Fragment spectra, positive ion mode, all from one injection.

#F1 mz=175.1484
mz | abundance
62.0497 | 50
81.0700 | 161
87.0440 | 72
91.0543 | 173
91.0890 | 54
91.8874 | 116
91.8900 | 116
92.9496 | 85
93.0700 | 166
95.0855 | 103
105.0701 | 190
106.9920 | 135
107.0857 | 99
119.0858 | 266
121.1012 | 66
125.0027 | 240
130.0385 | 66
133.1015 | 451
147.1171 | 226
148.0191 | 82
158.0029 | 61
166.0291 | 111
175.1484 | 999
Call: The ion is C13H19+. Possibly formed in the source. Retention 247 s.
Assigned peaks: 81.0700 C6H9+ (loss of C7H10); 91.0543 C7H7+ (loss of C6H12); 93.0700 C7H9+ (loss of C6H10); 95.0855 C7H11+ (loss of C6H8); 105.0701 C8H9+ (loss of C5H10); 107.0857 C8H11+ (loss of C5H8); 119.0858 C9H11+ (loss of C4H8); 121.1012 C9H13+ (loss of C4H6); 133.1015 C10H13+ (loss of C3H6); 147.1171 C11H15+ (loss of C2H4); 175.1484 C13H19+ precursor

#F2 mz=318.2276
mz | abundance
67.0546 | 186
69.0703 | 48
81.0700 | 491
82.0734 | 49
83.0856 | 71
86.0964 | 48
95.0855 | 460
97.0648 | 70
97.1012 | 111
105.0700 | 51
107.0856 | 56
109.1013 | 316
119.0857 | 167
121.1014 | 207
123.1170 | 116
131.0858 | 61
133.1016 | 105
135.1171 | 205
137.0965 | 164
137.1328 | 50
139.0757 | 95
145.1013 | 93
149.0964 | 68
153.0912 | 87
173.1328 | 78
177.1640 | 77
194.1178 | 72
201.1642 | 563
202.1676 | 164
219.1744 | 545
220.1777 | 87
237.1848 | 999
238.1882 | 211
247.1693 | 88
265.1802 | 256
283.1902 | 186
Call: Likely formula C16H28O5 ([M+NH4]+, ion C16H32NO5+). Retention 242 s.
Assigned peaks: 67.0546 C5H7+; 69.0703 C5H9+; 81.0700 C6H9+; 83.0856 C6H11+; 95.0855 C7H11+; 97.0648 C6H9O+; 97.1012 C7H13+; 105.0700 C8H9+; 107.0856 C8H11+; 109.1013 C8H13+; 119.0857 C9H11+ (loss of C7H21NO5); 121.1014 C9H13+ (loss of C7H19NO5); 123.1170 C9H15+ (loss of C7H17NO5); 131.0858 C10H11+ (loss of C6H21NO5); 133.1016 C10H13+ (loss of C6H19NO5); 135.1171 C10H15+ (loss of C6H17NO5); 137.0965 C9H13O+ (loss of C7H19NO4); 137.1328 C10H17+ (loss of C6H15NO5); 139.0757 C8H11O2+ (loss of C8H21NO3); 145.1013 C11H13+ (loss of C5H19NO5); 149.0964 C10H13O+ (loss of C6H19NO4); 153.0912 C9H13O2+ (loss of C7H19NO3); 173.1328 C13H17+ (loss of C3H15NO5); 177.1640 C13H21+ (loss of C3H11NO5); 201.1642 C15H21+ (loss of CH11NO5); 219.1744 C15H23O+ (loss of CH9NO4); 237.1848 C15H25O2+ (loss of CH7NO3); 247.1693 C16H23O2+ (loss of H9NO3); 265.1802 C16H25O3+ (loss of 2 H2O + NH3); 283.1902 C16H27O4+ (loss of H2O + NH3)

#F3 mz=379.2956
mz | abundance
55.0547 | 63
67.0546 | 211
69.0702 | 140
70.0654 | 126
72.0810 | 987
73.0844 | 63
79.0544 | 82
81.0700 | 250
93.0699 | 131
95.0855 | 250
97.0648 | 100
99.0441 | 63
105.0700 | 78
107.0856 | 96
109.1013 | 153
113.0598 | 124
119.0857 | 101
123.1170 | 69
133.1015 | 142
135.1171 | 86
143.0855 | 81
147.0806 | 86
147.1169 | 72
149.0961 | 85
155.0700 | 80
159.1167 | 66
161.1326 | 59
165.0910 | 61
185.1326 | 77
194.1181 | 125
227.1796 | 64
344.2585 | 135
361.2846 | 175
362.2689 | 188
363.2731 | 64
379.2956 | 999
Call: Likely formula C22H38N2O3 ([M+H]+, ion C22H39N2O3+). Retention 230 s.
Assigned peaks: 55.0547 C4H7+; 67.0546 C5H7+; 69.0702 C5H9+; 70.0654 C4H8N+; 72.0810 C4H10N+; 79.0544 C6H7+; 81.0700 C6H9+; 93.0699 C7H9+; 95.0855 C7H11+; 97.0648 C6H9O+; 99.0441 C5H7O2+; 105.0700 C8H9+; 107.0856 C8H11+; 109.1013 C8H13+; 113.0598 C6H9O2+; 119.0857 C9H11+; 123.1170 C9H15+; 133.1015 C10H13+; 135.1171 C10H15+; 143.0855 C11H11+; 147.0806 C10H11O+; 147.1169 C11H15+; 149.0961 C10H13O+; 155.0700 C8H11O3+; 159.1167 C12H15+; 161.1326 C12H17+; 165.0910 C10H13O2+; 185.1326 C14H17+ (loss of C8H22N2O3); 194.1181 C11H16NO2+ (loss of C11H23NO); 344.2585 C22H34NO2+ (loss of H2O + NH3); 361.2846 C22H37N2O2+ (loss of H2O); 362.2689 C22H36NO3+ (loss of NH3); 379.2956 C22H39N2O3+ precursor

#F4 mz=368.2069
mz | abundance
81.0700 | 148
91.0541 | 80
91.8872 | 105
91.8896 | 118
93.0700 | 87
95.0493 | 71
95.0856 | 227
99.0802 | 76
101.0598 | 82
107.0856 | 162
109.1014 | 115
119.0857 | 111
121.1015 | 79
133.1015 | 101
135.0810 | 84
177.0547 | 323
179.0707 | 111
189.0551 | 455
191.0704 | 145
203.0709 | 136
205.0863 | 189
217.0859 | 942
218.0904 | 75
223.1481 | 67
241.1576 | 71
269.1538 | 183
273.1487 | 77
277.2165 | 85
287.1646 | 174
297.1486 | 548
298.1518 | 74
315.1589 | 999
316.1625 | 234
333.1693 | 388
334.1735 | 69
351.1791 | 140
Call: Likely formula C19H26O6 ([M+NH4]+, ion C19H30NO6+). Retention 234 s.
Assigned peaks: 81.0700 C6H9+; 91.0541 C7H7+; 93.0700 C7H9+; 95.0493 C6H7O+; 95.0856 C7H11+; 99.0802 C6H11O+; 101.0598 C5H9O2+; 107.0856 C8H11+; 109.1014 C8H13+; 119.0857 C9H11+; 121.1015 C9H13+; 133.1015 C10H13+; 135.0810 C9H11O+; 177.0547 C10H9O3+ (loss of C9H21NO3); 179.0707 C10H11O3+ (loss of C9H19NO3); 189.0551 C11H9O3+ (loss of C8H21NO3); 191.0704 C11H11O3+ (loss of C8H19NO3); 205.0863 C12H13O3+ (loss of C7H17NO3); 223.1481 C17H19+ (loss of C2H11NO6); 269.1538 C18H21O2+ (loss of CH9NO4); 273.1487 C17H21O3+ (loss of C2H9NO3); 277.2165 C18H29O2+ (loss of CHNO4); 287.1646 C18H23O3+ (loss of CH7NO3); 297.1486 C19H21O3+ (loss of H9NO3); 315.1589 C19H23O4+ (loss of 2 H2O + NH3); 333.1693 C19H25O5+ (loss of H2O + NH3)

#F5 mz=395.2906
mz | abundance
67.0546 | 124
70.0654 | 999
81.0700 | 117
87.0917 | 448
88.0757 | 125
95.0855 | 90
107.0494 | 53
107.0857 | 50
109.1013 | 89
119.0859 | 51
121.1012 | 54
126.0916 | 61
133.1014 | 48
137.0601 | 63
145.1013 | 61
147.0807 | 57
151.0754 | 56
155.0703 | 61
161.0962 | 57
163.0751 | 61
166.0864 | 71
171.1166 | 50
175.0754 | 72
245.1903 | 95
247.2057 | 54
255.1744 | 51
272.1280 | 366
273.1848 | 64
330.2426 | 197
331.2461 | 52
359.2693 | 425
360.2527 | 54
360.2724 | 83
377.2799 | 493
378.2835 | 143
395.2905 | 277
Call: Likely formula C22H38N2O4 ([M+H]+, ion C22H39N2O4+). Retention 230 s.
Assigned peaks: 67.0546 C5H7+; 70.0654 C4H8N+; 81.0700 C6H9+; 87.0917 C4H11N2+; 88.0757 C4H10NO+; 95.0855 C7H11+; 107.0494 C7H7O+; 107.0857 C8H11+; 109.1013 C8H13+; 119.0859 C9H11+; 121.1012 C9H13+; 126.0916 C7H12NO+; 133.1014 C10H13+; 137.0601 C8H9O2+; 145.1013 C11H13+; 147.0807 C10H11O+; 151.0754 C9H11O2+; 155.0703 C8H11O3+; 161.0962 C11H13O+; 163.0751 C10H11O2+; 166.0864 C9H12NO2+; 171.1166 C13H15+; 175.0754 C11H11O2+; 245.1903 C17H25O+ (loss of C5H14N2O3); 247.2057 C17H27O+ (loss of C5H12N2O3); 330.2426 C21H32NO2+ (loss of CH7NO2); 359.2693 C22H35N2O2+ (loss of 2 H2O); 360.2527 C22H34NO3+ (loss of H2O + NH3); 377.2799 C22H37N2O3+ (loss of H2O); 395.2905 C22H39N2O4+ precursor

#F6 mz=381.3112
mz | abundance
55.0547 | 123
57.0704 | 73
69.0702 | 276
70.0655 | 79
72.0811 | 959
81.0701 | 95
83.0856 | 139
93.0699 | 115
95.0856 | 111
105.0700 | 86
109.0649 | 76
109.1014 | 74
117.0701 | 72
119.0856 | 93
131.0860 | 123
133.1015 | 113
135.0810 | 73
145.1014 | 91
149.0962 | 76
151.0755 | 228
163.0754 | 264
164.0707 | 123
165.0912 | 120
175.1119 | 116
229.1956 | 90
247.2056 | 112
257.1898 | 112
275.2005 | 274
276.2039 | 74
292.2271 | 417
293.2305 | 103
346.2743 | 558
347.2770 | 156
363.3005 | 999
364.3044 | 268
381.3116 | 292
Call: Likely formula C22H40N2O3 ([M+H]+, ion C22H41N2O3+). Retention 244 s.
Assigned peaks: 55.0547 C4H7+; 57.0704 C4H9+; 69.0702 C5H9+; 70.0655 C4H8N+; 72.0811 C4H10N+; 81.0701 C6H9+; 83.0856 C6H11+; 93.0699 C7H9+; 95.0856 C7H11+; 105.0700 C8H9+; 109.0649 C7H9O+; 109.1014 C8H13+; 117.0701 C9H9+; 119.0856 C9H11+; 131.0860 C10H11+; 133.1015 C10H13+; 135.0810 C9H11O+; 145.1014 C11H13+; 149.0962 C10H13O+; 151.0755 C9H11O2+; 163.0754 C10H11O2+; 164.0707 C9H10NO2+; 165.0912 C10H13O2+; 175.1119 C12H15O+; 247.2056 C17H27O+ (loss of C5H14N2O2); 292.2271 C18H30NO2+ (loss of C4H11NO); 346.2743 C22H36NO2+ (loss of H2O + NH3); 363.3005 C22H39N2O2+ (loss of H2O); 381.3116 C22H41N2O3+ precursor

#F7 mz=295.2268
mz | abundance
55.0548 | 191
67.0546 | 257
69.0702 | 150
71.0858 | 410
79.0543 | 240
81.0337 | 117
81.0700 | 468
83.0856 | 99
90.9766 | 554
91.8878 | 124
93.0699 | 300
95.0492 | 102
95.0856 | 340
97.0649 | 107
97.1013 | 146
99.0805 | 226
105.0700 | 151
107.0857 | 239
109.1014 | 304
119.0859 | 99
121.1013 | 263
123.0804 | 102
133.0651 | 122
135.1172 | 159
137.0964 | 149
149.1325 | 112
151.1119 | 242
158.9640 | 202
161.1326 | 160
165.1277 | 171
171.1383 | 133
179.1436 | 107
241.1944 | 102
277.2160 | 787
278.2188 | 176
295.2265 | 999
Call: The ion is C18H31O3+. Retention 245 s.
Assigned peaks: 55.0548 C4H7+; 67.0546 C5H7+; 69.0702 C5H9+; 71.0858 C5H11+; 79.0543 C6H7+; 81.0337 C5H5O+; 81.0700 C6H9+; 83.0856 C6H11+; 93.0699 C7H9+; 95.0492 C6H7O+; 95.0856 C7H11+; 97.0649 C6H9O+ (loss of C12H22O2); 97.1013 C7H13+ (loss of C11H18O3); 99.0805 C6H11O+ (loss of C12H20O2); 105.0700 C8H9+ (loss of C10H22O3); 107.0857 C8H11+ (loss of C10H20O3); 109.1014 C8H13+ (loss of C10H18O3); 119.0859 C9H11+ (loss of C9H20O3); 121.1013 C9H13+ (loss of C9H18O3); 123.0804 C8H11O+ (loss of C10H20O2); 133.0651 C9H9O+ (loss of C9H22O2); 135.1172 C10H15+ (loss of C8H16O3); 137.0964 C9H13O+ (loss of C9H18O2); 149.1325 C11H17+ (loss of C7H14O3); 151.1119 C10H15O+ (loss of C8H16O2); 161.1326 C12H17+ (loss of C6H14O3); 165.1277 C11H17O+ (loss of C7H14O2); 171.1383 C10H19O2+ (loss of C8H12O); 179.1436 C12H19O+ (loss of C6H12O2); 241.1944 C18H25+ (loss of 3 H2O); 277.2160 C18H29O2+ (loss of H2O); 295.2265 C18H31O3+ precursor

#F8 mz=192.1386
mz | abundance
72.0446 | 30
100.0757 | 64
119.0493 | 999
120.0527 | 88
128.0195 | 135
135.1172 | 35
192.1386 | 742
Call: The ion is C12H18NO+. Retention 239 s.
Assigned peaks: 100.0757 C5H10NO+ (loss of C7H8); 119.0493 C8H7O+ (loss of C4H11N); 192.1386 C12H18NO+ precursor

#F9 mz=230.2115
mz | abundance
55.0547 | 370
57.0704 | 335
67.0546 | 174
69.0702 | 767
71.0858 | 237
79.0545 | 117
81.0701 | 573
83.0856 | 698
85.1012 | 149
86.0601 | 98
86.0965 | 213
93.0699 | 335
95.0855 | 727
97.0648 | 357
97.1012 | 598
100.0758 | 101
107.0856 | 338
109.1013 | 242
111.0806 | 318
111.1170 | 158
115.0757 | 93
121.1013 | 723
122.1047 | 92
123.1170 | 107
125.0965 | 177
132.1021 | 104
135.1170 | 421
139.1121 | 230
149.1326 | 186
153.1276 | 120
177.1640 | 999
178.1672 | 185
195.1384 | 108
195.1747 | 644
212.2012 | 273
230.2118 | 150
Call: The ion is C13H28NO2+. Retention 234 s.
Assigned peaks: 55.0547 C4H7+ (loss of C9H21NO2); 57.0704 C4H9+ (loss of C9H19NO2); 67.0546 C5H7+ (loss of C8H21NO2); 69.0702 C5H9+ (loss of C8H19NO2); 71.0858 C5H11+ (loss of C8H17NO2); 79.0545 C6H7+ (loss of C7H21NO2); 81.0701 C6H9+ (loss of C7H19NO2); 83.0856 C6H11+ (loss of C7H17NO2); 85.1012 C6H13+ (loss of C7H15NO2); 86.0601 C4H8NO+ (loss of C9H20O); 86.0965 C5H12N+ (loss of C8H16O2); 93.0699 C7H9+ (loss of C6H19NO2); 95.0855 C7H11+ (loss of C6H17NO2); 97.0648 C6H9O+ (loss of C7H19NO); 97.1012 C7H13+ (loss of C6H15NO2); 100.0758 C5H10NO+ (loss of C8H18O); 107.0856 C8H11+ (loss of C5H17NO2); 109.1013 C8H13+ (loss of C5H15NO2); 111.0806 C7H11O+ (loss of C6H17NO); 111.1170 C8H15+ (loss of C5H13NO2); 115.0757 C6H11O2+ (loss of C7H17N); 121.1013 C9H13+ (loss of C4H15NO2); 123.1170 C9H15+ (loss of C4H13NO2); 125.0965 C8H13O+ (loss of C5H15NO); 132.1021 C6H14NO2+ (loss of C7H14); 135.1170 C10H15+ (loss of C3H13NO2); 149.1326 C11H17+ (loss of C2H11NO2); 153.1276 C10H17O+ (loss of C3H11NO); 177.1640 C13H21+ (loss of 2 H2O + NH3); 195.1747 C13H23O+ (loss of H2O + NH3); 212.2012 C13H26NO+ (loss of H2O); 230.2118 C13H28NO2+ precursor

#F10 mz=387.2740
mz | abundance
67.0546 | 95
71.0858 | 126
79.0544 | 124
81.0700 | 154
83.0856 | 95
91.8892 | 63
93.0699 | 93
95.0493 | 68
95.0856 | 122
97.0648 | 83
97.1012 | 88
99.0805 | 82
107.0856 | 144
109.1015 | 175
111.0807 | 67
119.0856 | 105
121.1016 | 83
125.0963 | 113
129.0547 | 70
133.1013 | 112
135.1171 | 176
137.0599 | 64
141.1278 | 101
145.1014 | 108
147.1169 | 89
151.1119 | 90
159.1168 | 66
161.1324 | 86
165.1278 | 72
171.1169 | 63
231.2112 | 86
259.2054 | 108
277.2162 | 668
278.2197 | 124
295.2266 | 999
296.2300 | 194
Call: Likely formula C21H38O6 ([M+H]+, ion C21H39O6+). Retention 239 s.
Assigned peaks: 67.0546 C5H7+; 71.0858 C5H11+; 79.0544 C6H7+; 81.0700 C6H9+; 83.0856 C6H11+; 93.0699 C7H9+; 95.0493 C6H7O+; 95.0856 C7H11+; 97.0648 C6H9O+; 97.1012 C7H13+; 99.0805 C6H11O+; 107.0856 C8H11+; 109.1015 C8H13+; 111.0807 C7H11O+; 119.0856 C9H11+; 121.1016 C9H13+; 125.0963 C8H13O+; 129.0547 C6H9O3+; 133.1013 C10H13+; 135.1171 C10H15+; 137.0599 C8H9O2+; 141.1278 C9H17O+; 145.1014 C11H13+; 147.1169 C11H15+; 151.1119 C10H15O+; 159.1168 C12H15+; 161.1324 C12H17+; 165.1278 C11H17O+; 171.1169 C13H15+; 259.2054 C18H27O+ (loss of C3H12O5); 277.2162 C18H29O2+ (loss of C3H10O4); 295.2266 C18H31O3+ (loss of C3H8O3)

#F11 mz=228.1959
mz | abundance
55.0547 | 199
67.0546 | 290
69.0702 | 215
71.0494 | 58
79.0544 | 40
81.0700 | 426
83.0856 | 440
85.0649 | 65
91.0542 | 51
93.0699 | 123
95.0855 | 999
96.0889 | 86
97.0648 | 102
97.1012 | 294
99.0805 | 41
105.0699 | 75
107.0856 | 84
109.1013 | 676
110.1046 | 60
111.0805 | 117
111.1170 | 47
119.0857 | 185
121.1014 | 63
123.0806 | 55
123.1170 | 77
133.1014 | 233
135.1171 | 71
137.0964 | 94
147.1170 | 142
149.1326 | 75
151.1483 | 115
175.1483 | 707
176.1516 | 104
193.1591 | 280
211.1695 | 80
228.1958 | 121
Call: The ion is C13H26NO2+. Retention 247 s.
Assigned peaks: 55.0547 C4H7+ (loss of C9H19NO2); 67.0546 C5H7+ (loss of C8H19NO2); 69.0702 C5H9+ (loss of C8H17NO2); 71.0494 C4H7O+ (loss of C9H19NO); 79.0544 C6H7+ (loss of C7H19NO2); 81.0700 C6H9+ (loss of C7H17NO2); 83.0856 C6H11+ (loss of C7H15NO2); 85.0649 C5H9O+ (loss of C8H17NO); 91.0542 C7H7+ (loss of C6H19NO2); 93.0699 C7H9+ (loss of C6H17NO2); 95.0855 C7H11+ (loss of C6H15NO2); 97.0648 C6H9O+ (loss of C7H17NO); 97.1012 C7H13+ (loss of C6H13NO2); 99.0805 C6H11O+ (loss of C7H15NO); 105.0699 C8H9+ (loss of C5H17NO2); 107.0856 C8H11+ (loss of C5H15NO2); 109.1013 C8H13+ (loss of C5H13NO2); 111.0805 C7H11O+ (loss of C6H15NO); 111.1170 C8H15+ (loss of C5H11NO2); 119.0857 C9H11+ (loss of C4H15NO2); 121.1014 C9H13+ (loss of C4H13NO2); 123.0806 C8H11O+ (loss of C5H15NO); 123.1170 C9H15+ (loss of C4H11NO2); 133.1014 C10H13+ (loss of C3H13NO2); 135.1171 C10H15+ (loss of C3H11NO2); 147.1170 C11H15+ (loss of C2H11NO2); 149.1326 C11H17+ (loss of C2H9NO2); 151.1483 C11H19+ (loss of C2H7NO2); 175.1483 C13H19+ (loss of 2 H2O + NH3); 193.1591 C13H21O+ (loss of H2O + NH3); 211.1695 C13H23O2+ (loss of NH3); 228.1958 C13H26NO2+ precursor

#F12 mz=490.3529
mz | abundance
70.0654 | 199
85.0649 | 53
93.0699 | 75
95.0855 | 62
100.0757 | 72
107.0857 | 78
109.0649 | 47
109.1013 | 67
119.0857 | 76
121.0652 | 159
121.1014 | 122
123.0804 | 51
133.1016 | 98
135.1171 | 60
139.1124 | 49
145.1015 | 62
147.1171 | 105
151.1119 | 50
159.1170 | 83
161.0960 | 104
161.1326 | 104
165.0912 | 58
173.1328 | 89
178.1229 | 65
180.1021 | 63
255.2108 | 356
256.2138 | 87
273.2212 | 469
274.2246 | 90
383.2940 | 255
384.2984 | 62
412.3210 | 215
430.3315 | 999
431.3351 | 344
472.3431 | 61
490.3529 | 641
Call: The ion is C29H48NO5+. Retention 240 s.
Assigned peaks: 70.0654 C4H8N+; 85.0649 C5H9O+; 93.0699 C7H9+; 95.0855 C7H11+; 100.0757 C5H10NO+; 107.0857 C8H11+; 109.0649 C7H9O+; 109.1013 C8H13+; 119.0857 C9H11+; 121.0652 C8H9O+; 121.1014 C9H13+; 123.0804 C8H11O+; 133.1016 C10H13+; 135.1171 C10H15+; 139.1124 C9H15O+; 145.1015 C11H13+; 147.1171 C11H15+; 151.1119 C10H15O+; 159.1170 C12H15+; 161.0960 C11H13O+; 161.1326 C12H17+; 165.0912 C10H13O2+; 173.1328 C13H17+; 178.1229 C11H16NO+; 180.1021 C10H14NO2+; 255.2108 C19H27+; 273.2212 C19H29O+; 383.2940 C26H39O2+ (loss of C3H9NO3); 412.3210 C27H42NO2+ (loss of C2H6O3); 430.3315 C27H44NO3+ (loss of C2H4O2); 472.3431 C29H46NO4+ (loss of H2O); 490.3529 C29H48NO5+ precursor

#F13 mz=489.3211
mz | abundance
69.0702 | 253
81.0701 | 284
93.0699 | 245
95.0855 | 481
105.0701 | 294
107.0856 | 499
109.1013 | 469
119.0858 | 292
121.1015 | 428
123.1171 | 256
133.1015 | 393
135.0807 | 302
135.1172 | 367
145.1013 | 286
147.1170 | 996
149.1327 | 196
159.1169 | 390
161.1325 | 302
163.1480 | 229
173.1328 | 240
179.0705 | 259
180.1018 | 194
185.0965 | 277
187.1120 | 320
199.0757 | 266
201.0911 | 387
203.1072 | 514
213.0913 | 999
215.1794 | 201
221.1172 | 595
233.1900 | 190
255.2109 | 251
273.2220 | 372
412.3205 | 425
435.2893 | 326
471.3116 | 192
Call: The ion is C29H45O6+. Retention 231 s.
Assigned peaks: 69.0702 C5H9+; 81.0701 C6H9+; 93.0699 C7H9+; 95.0855 C7H11+; 105.0701 C8H9+; 107.0856 C8H11+; 109.1013 C8H13+; 119.0858 C9H11+; 121.1015 C9H13+; 123.1171 C9H15+; 133.1015 C10H13+; 135.0807 C9H11O+; 135.1172 C10H15+; 145.1013 C11H13+; 147.1170 C11H15+; 149.1327 C11H17+; 159.1169 C12H15+; 161.1325 C12H17+; 163.1480 C12H19+; 173.1328 C13H17+; 179.0705 C10H11O3+; 185.0965 C13H13O+; 187.1120 C13H15O+; 199.0757 C13H11O2+; 201.0911 C13H13O2+; 203.1072 C13H15O2+; 213.0913 C14H13O2+; 215.1794 C16H23+; 221.1172 C13H17O3+; 233.1900 C16H25O+; 255.2109 C19H27+; 273.2220 C19H29O+; 435.2893 C29H39O3+ (loss of 3 H2O); 471.3116 C29H43O5+ (loss of H2O)

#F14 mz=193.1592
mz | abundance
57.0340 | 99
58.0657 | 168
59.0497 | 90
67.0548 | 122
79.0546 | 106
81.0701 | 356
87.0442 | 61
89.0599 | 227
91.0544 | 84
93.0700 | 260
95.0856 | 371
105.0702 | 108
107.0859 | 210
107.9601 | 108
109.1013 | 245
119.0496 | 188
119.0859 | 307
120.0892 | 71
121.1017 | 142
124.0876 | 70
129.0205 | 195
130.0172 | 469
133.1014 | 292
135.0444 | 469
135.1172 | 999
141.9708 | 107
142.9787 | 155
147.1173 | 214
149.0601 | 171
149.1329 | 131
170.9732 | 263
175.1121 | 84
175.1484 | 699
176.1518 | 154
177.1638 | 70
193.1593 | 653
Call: The ion is C13H21O+. Possibly formed in the source. Retention 246 s.
Assigned peaks: 57.0340 C3H5O+ (loss of C10H16); 59.0497 C3H7O+ (loss of C10H14); 67.0548 C5H7+ (loss of C8H14O); 79.0546 C6H7+ (loss of C7H14O); 81.0701 C6H9+ (loss of C7H12O); 91.0544 C7H7+ (loss of C6H14O); 93.0700 C7H9+ (loss of C6H12O); 95.0856 C7H11+ (loss of C6H10O); 105.0702 C8H9+ (loss of C5H12O); 107.0859 C8H11+ (loss of C5H10O); 109.1013 C8H13+ (loss of C5H8O); 119.0859 C9H11+ (loss of C4H10O); 121.1017 C9H13+ (loss of C4H8O); 133.1014 C10H13+ (loss of C3H8O); 135.1172 C10H15+ (loss of C3H6O); 147.1173 C11H15+ (loss of C2H6O); 149.1329 C11H17+ (loss of C2H4O); 175.1484 C13H19+ (loss of H2O); 193.1593 C13H21O+ precursor

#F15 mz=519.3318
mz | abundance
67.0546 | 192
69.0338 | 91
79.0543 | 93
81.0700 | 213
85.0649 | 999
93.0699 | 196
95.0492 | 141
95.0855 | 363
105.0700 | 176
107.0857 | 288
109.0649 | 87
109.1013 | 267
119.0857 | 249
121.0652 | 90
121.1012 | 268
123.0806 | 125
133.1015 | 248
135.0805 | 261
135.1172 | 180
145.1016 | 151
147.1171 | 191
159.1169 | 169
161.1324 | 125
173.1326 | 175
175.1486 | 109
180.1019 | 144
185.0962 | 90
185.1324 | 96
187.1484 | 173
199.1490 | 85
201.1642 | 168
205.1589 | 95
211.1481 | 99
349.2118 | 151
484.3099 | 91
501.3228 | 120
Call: The ion is C30H47O7+. Retention 233 s.
Assigned peaks: 67.0546 C5H7+; 69.0338 C4H5O+; 79.0543 C6H7+; 81.0700 C6H9+; 85.0649 C5H9O+; 93.0699 C7H9+; 95.0492 C6H7O+; 95.0855 C7H11+; 105.0700 C8H9+; 107.0857 C8H11+; 109.0649 C7H9O+; 109.1013 C8H13+; 119.0857 C9H11+; 121.0652 C8H9O+; 121.1012 C9H13+; 123.0806 C8H11O+; 133.1015 C10H13+; 135.0805 C9H11O+; 135.1172 C10H15+; 145.1016 C11H13+; 147.1171 C11H15+; 159.1169 C12H15+; 161.1324 C12H17+; 173.1326 C13H17+; 175.1486 C13H19+; 185.0962 C13H13O+; 185.1324 C14H17+; 187.1484 C14H19+; 199.1490 C15H19+; 201.1642 C15H21+; 205.1589 C14H21O+; 211.1481 C16H19+; 501.3228 C30H45O6+ (loss of H2O)
Possible structures for C30H46O7 [M+H]+ (probability): Cucurbitacin F, CC(C)(O)C=CC(=O)C(C)(O)C1C(O)CC2(C)C3CC=C4C(CC(O)C(O)C4(C)C)C3(C)C(=O)CC12C (0.17); Saponaceolide A, C=C1CCC(CCC2CCC3(OC2)OC2(O)CCC3(C)OC2(C)C)C(C)(C)C1CC=C1C(=O)OCC1O (0.05); none of these (0.78)

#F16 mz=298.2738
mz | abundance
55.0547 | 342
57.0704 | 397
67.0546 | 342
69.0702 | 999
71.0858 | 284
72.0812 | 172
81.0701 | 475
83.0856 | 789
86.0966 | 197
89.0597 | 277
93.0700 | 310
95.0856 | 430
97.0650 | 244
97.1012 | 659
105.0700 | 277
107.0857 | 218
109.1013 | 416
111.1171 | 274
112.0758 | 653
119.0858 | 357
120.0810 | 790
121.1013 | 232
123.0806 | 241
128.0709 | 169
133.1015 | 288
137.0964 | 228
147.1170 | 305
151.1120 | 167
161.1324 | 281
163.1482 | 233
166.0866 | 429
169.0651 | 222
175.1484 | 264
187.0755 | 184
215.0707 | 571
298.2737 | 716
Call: The ion is C18H36NO2+. Retention 244 s.
Assigned peaks: 55.0547 C4H7+; 57.0704 C4H9+; 67.0546 C5H7+; 69.0702 C5H9+; 71.0858 C5H11+; 81.0701 C6H9+; 83.0856 C6H11+; 93.0700 C7H9+; 95.0856 C7H11+; 97.0650 C6H9O+; 97.1012 C7H13+; 105.0700 C8H9+ (loss of C10H27NO2); 107.0857 C8H11+ (loss of C10H25NO2); 109.1013 C8H13+ (loss of C10H23NO2); 111.1171 C8H15+ (loss of C10H21NO2); 119.0858 C9H11+ (loss of C9H25NO2); 121.1013 C9H13+ (loss of C9H23NO2); 123.0806 C8H11O+ (loss of C10H25NO); 133.1015 C10H13+ (loss of C8H23NO2); 137.0964 C9H13O+ (loss of C9H23NO); 147.1170 C11H15+ (loss of C7H21NO2); 151.1120 C10H15O+ (loss of C8H21NO); 161.1324 C12H17+ (loss of C6H19NO2); 163.1482 C12H19+ (loss of C6H17NO2); 298.2737 C18H36NO2+ precursor

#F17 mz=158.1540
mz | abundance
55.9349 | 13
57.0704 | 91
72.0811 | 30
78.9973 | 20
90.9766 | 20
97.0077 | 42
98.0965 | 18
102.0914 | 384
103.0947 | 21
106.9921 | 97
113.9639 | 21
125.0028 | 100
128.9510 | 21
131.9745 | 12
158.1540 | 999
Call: The ion is C9H20NO+. Retention 245 s.
Assigned peaks: 57.0704 C4H9+ (loss of C5H11NO); 72.0811 C4H10N+ (loss of C5H10O); 98.0965 C6H12N+ (loss of C3H8O); 102.0914 C5H12NO+ (loss of C4H8); 158.1540 C9H20NO+ precursor

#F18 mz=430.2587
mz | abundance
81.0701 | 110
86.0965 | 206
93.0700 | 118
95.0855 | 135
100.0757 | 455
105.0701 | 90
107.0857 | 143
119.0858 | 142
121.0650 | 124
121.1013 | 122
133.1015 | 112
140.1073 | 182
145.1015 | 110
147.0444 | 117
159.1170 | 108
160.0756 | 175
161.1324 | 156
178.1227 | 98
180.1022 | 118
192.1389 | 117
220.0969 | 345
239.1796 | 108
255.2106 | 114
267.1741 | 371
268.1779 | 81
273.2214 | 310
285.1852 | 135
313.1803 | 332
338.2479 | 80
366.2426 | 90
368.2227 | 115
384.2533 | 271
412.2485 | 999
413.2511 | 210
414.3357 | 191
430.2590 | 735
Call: The ion is C25H36NO5+. Retention 234 s.
Assigned peaks: 81.0701 C6H9+; 86.0965 C5H12N+; 93.0700 C7H9+; 95.0855 C7H11+; 100.0757 C5H10NO+; 105.0701 C8H9+; 107.0857 C8H11+; 119.0858 C9H11+; 121.0650 C8H9O+; 121.1013 C9H13+; 133.1015 C10H13+; 140.1073 C8H14NO+; 145.1015 C11H13+; 147.0444 C9H7O2+; 159.1170 C12H15+; 160.0756 C10H10NO+; 161.1324 C12H17+; 178.1227 C11H16NO+; 180.1022 C10H14NO2+; 192.1389 C12H18NO+; 220.0969 C12H14NO3+; 239.1796 C18H23+ (loss of C7H13NO5); 255.2106 C19H27+ (loss of C6H9NO5); 267.1741 C19H23O+ (loss of C6H13NO4); 273.2214 C19H29O+ (loss of C6H7NO4); 285.1852 C19H25O2+ (loss of C6H11NO3); 313.1803 C20H25O3+ (loss of C5H11NO2); 338.2479 C23H32NO+ (loss of C2H4O4); 366.2426 C24H32NO2+ (loss of CH2O2 + H2O); 368.2227 C23H30NO3+ (loss of C2H6O2); 384.2533 C24H34NO3+ (loss of CH2O2); 412.2485 C25H34NO4+ (loss of H2O); 430.2590 C25H36NO5+ precursor
